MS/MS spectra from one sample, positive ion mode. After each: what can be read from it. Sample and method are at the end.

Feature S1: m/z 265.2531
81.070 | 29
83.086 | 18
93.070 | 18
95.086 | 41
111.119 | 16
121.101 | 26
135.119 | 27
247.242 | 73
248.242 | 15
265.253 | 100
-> Composition C18H33O+; not identified further. Class: Fatty Acyls. RT 5.4 min.
Assigned peaks: 265.253 C18H33O+ precursor | 247.242 C18H31+ loss of H2O | 121.101 C9H13+ | 95.086 C7H11+ | 93.070 C7H9+ | 83.086 C6H11+ | 81.070 C6H9+

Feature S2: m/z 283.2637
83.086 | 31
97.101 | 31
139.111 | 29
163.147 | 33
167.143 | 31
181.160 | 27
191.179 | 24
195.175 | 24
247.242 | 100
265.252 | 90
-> Composition C18H35O2+; not identified further. RT 5.4 min.
Assigned peaks: 265.252 C18H33O+ loss of H2O | 247.242 C18H31+ loss of 2 H2O | 195.175 C13H23O+ loss of C5H12O | 181.160 C12H21O+ | 167.143 C11H19O+ | 139.111 C9H15O+ | 97.101 C7H13+ | 83.086 C6H11+

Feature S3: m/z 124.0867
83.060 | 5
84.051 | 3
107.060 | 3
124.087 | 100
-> Composition C6H10N3+; not identified further. RT 8.6 min.
Assigned peaks: 124.087 C6H10N3+ precursor | 107.060 C6H7N2+ loss of NH3 | 83.060 C4H7N2+ loss of C2H3N

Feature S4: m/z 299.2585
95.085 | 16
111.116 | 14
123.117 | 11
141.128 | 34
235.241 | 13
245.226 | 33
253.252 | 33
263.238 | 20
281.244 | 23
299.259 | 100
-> Composition C18H35O3+; not identified further. RT 5.6 min.
Assigned peaks: 299.259 C18H35O3+ precursor | 263.238 C18H31O+ loss of 2 H2O | 253.252 C17H33O+ loss of CH2O2 | 245.226 C18H29+ loss of 3 H2O | 235.241 C17H31+ loss of CH2O2 + H2O | 141.128 C9H17O+ | 123.117 C9H15+ | 111.116 C8H15+ | 95.085 C7H11+

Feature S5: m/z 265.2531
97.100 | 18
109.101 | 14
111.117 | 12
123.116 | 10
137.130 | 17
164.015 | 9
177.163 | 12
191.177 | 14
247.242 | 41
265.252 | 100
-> Composition C18H33O+; not identified further. RT 5.4 min.
Assigned peaks: 265.252 C18H33O+ precursor | 247.242 C18H31+ loss of H2O | 177.163 C13H21+ loss of C5H12O | 123.116 C9H15+ | 111.117 C8H15+ | 109.101 C8H13+ | 97.100 C7H13+

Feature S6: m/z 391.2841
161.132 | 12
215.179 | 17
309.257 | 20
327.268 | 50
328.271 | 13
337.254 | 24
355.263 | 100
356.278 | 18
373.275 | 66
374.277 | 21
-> Composition C24H39O4+; not identified further. RT 3.7 min.
Assigned peaks: 373.275 C24H37O3+ loss of H2O | 355.263 C24H35O2+ loss of 2 H2O | 337.254 C24H33O+ loss of 3 H2O | 327.268 C23H35O+ loss of CH2O2 + H2O | 309.257 C23H33+ loss of CH6O4 | 215.179 C16H23+ | 161.132 C12H17+

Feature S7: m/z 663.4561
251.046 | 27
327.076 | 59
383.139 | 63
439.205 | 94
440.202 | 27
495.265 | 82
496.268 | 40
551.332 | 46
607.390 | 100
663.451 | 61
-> [M+H]+ of C42H63O4P. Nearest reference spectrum Tris(2,4-di-tert-butylphenyl)phosphate, CC(C)(C)c1ccc(OP(=O)(Oc2ccc(C(C)(C)C)cc2C(C)(C)C)Oc2ccc(C(C)(C)C)cc2C(C)(C)C)c(C(C)(C)C)c1; the fit is partial, so an isomer is as likely. RT 9.9 min.
Assigned peaks: 663.451 C42H64O4P+ precursor | 607.390 C38H56O4P+ loss of C4H8 | 495.265 C30H40O4P+ | 439.205 C26H32O4P+ | 383.139 C22H24O4P+ | 327.076 C18H16O4P+

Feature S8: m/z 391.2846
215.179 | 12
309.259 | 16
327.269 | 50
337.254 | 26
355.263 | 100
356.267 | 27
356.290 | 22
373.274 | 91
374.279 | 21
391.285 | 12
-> Level 3: C24H38O4 | [M+H]+ | 12-Ketolithocholic acid or isomer | CC(CCC(=O)O)C1CCC2C3CCC4CC(O)CCC4(C)C3CC(=O)C12C Alternative with the same formula: 3a,7k-chenodeoxy-cholic-acid (CC(CCC(=O)O)C1CCC2C3C(=O)CC4CC(O)CCC4(C)C3CCC12C). RT 3.7 min.
Assigned peaks: 391.285 C24H39O4+ precursor | 373.274 C24H37O3+ loss of H2O | 355.263 C24H35O2+ loss of 2 H2O | 337.254 C24H33O+ loss of 3 H2O | 327.269 C23H35O+ loss of CH2O2 + H2O | 309.259 C23H33+ loss of CH6O4 | 215.179 C16H23+

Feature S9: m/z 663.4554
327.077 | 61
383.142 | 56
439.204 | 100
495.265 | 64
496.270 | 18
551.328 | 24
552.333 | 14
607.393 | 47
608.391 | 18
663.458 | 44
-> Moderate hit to Tris(2,4-di-tert-butylphenyl)phosphate, CC(C)(C)c1ccc(OP(=O)(Oc2ccc(C(C)(C)C)cc2C(C)(C)C)Oc2ccc(C(C)(C)C)cc2C(C)(C)C)c(C(C)(C)C)c1; C42H63O4P as [M+H]+. The formula is firmer than the structure. RT 9.9 min.
Assigned peaks: 663.458 C42H64O4P+ precursor | 607.393 C38H56O4P+ loss of C4H8 | 552.333 C34H49O4P+• | 551.328 C34H48O4P+ | 495.265 C30H40O4P+ | 439.204 C26H32O4P+ | 383.142 C22H24O4P+ | 327.077 C18H16O4P+

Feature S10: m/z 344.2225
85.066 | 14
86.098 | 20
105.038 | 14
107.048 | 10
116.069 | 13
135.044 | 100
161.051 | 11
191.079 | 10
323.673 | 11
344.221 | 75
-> Composition C21H30NO3+; not identified further. RT 5.1 min.
Assigned peaks: 344.221 C21H30NO3+ precursor | 135.044 C8H7O2+

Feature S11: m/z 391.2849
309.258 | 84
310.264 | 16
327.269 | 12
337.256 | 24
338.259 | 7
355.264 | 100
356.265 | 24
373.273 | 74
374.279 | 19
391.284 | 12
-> 12-Ketolithocholic acid, C24H38O4, [M+H]+, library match (level 2). SMILES CC(CCC(=O)O)C1CCC2C3CCC4CC(O)CCC4(C)C3CC(=O)C12C Regioisomers cannot be ruled out by MS2. RT 3.9 min.
Assigned peaks: 391.284 C24H39O4+ precursor | 373.273 C24H37O3+ loss of H2O | 355.264 C24H35O2+ loss of 2 H2O | 327.269 C23H35O+ loss of CH2O2 + H2O | 309.258 C23H33+ loss of CH6O4

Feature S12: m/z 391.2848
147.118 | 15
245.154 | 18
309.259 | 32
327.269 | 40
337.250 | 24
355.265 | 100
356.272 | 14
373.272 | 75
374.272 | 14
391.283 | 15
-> [M+H]+ of C24H38O4. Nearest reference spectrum 12-Ketolithocholic acid, C1CC2CC(O)CCC2(C)C2CC(=O)C3(C)C(C(C)CCC(=O)O)CCC3C12; the fit is partial, so an isomer is as likely. RT 3.7 min.
Assigned peaks: 391.283 C24H39O4+ precursor | 373.272 C24H37O3+ loss of H2O | 356.272 C24H36O2+• | 355.265 C24H35O2+ loss of 2 H2O | 337.250 C24H33O+ loss of 3 H2O | 327.269 C23H35O+ loss of CH2O2 + H2O | 309.259 C23H33+ loss of CH6O4 | 245.154 C16H21O2+

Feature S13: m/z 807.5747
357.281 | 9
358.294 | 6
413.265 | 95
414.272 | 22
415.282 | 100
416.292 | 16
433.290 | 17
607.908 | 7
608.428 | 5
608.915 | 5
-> Composition C48H80NaO8+; not identified further. Class: Steroids and steroid derivatives. RT 4.2 min.
Assigned peaks: 414.272 C24H39NaO4+• | 413.265 C24H38NaO4+ | 357.281 C24H37O2+

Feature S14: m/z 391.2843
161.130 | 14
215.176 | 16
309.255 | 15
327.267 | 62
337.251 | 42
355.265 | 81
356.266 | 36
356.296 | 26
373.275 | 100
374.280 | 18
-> Composition C24H39O4+; not identified further. RT 3.7 min.
Assigned peaks: 373.275 C24H37O3+ loss of H2O | 355.265 C24H35O2+ loss of 2 H2O | 337.251 C24H33O+ loss of 3 H2O | 327.267 C23H35O+ loss of CH2O2 + H2O

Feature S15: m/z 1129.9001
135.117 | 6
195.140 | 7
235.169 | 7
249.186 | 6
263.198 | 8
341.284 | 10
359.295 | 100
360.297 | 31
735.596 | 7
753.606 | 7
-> Unassigned. RT 5.2 min.

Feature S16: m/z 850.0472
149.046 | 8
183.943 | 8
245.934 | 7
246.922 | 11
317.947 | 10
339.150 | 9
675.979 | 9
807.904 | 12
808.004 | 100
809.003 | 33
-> Unassigned. RT 8.9 min.

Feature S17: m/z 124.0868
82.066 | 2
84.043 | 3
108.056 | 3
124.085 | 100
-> Ion C6H10N3+, likely [M+H]+ of C6H9N3; structure open. RT 9.5 min.
Candidates for C6H9N3 [M+H]+, with the chance of each: 2-amino-4,6-dimethylpyrimidine, Cc1cc(C)nc(N)n1 (28%) | Ampyzine, CN(C)c1cnccn1 (5%) | 5-propan-2-yl-1,2,4-triazacyclohexa-2,3,5-triene, CC(C)C1=CNN=C=N1 (4%) | other (63%)
Assigned peaks: 124.085 C6H10N3+ precursor | 108.056 C5H6N3+ loss of CH4 | 82.066 C5H8N+ loss of CH2N2

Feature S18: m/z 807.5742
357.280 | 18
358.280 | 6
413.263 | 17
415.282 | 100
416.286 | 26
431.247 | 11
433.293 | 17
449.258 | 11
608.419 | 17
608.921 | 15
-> Composition C48H80NaO8+; not identified further. RT 4.2 min.
Assigned peaks: 413.263 C24H38NaO4+ | 357.280 C24H37O2+

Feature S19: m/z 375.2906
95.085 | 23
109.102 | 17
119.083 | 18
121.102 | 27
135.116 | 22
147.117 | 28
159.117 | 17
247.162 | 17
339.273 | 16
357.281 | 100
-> Composition C24H39O3+; not identified further. Class: Steroids and steroid derivatives. RT 3.7 min.
Assigned peaks: 357.281 C24H37O2+ loss of H2O | 159.117 C12H15+ | 147.117 C11H15+ | 135.116 C10H15+ | 95.085 C7H11+

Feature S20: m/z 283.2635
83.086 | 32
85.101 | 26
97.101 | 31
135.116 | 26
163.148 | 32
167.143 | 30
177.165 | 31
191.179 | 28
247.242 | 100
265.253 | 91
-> Composition C18H35O2+; not identified further. RT 5.4 min.
Assigned peaks: 265.253 C18H33O+ loss of H2O | 247.242 C18H31+ loss of 2 H2O | 167.143 C11H19O+ | 135.116 C10H15+ | 97.101 C7H13+ | 85.101 C6H13+ | 83.086 C6H11+

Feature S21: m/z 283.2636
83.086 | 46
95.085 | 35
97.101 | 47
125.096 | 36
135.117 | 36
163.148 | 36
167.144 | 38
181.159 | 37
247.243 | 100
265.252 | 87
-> Composition C18H35O2+; not identified further. RT 5.4 min.
Assigned peaks: 265.252 C18H33O+ loss of H2O | 247.243 C18H31+ loss of 2 H2O | 181.159 C12H21O+ | 167.144 C11H19O+ | 135.117 C10H15+ | 125.096 C8H13O+ | 97.101 C7H13+ | 95.085 C7H11+ | 83.086 C6H11+

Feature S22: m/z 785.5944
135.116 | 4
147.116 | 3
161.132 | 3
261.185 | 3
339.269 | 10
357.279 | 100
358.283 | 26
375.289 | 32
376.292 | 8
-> Composition C48H81O8+; not identified further. RT 3.8 min.
Assigned peaks: 375.289 C24H39O3+ | 357.279 C24H37O2+ | 339.269 C24H35O+

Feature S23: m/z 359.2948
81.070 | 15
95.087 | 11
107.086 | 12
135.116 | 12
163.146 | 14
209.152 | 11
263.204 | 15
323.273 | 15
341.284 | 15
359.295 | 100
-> Composition C24H39O2+; not identified further. RT 5.1 min.
Assigned peaks: 359.295 C24H39O2+ precursor | 341.284 C24H37O+ loss of H2O | 323.273 C24H35+ loss of 2 H2O | 135.116 C10H15+ | 107.086 C8H11+ | 81.070 C6H9+

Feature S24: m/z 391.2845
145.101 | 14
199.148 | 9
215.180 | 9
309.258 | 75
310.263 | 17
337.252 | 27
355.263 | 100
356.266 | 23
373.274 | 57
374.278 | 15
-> Putatively 12-Ketolithocholic acid (C24H38O4, [M+H]+): C1CC(C(C)CCC(=O)O)C2(C)C(=O)CC3C(CCC4CC(O)CCC43C)C12. RT 3.9 min.
Assigned peaks: 373.274 C24H37O3+ loss of H2O | 355.263 C24H35O2+ loss of 2 H2O | 337.252 C24H33O+ loss of 3 H2O | 309.258 C23H33+ loss of CH6O4 | 215.180 C16H23+ | 199.148 C15H19+ | 145.101 C11H13+

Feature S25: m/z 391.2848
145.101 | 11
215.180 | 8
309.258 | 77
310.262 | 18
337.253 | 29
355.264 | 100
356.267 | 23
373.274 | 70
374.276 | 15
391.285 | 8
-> 12-Ketolithocholic acid, C24H38O4, [M+H]+, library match (level 2). SMILES CC(CCC(=O)O)C1CCC2C3CCC4CC(O)CCC4(C)C3CC(=O)C12C. RT 3.9 min.
Assigned peaks: 391.285 C24H39O4+ precursor | 373.274 C24H37O3+ loss of H2O | 355.264 C24H35O2+ loss of 2 H2O | 337.253 C24H33O+ loss of 3 H2O | 309.258 C23H33+ loss of CH6O4 | 215.180 C16H23+ | 145.101 C11H13+
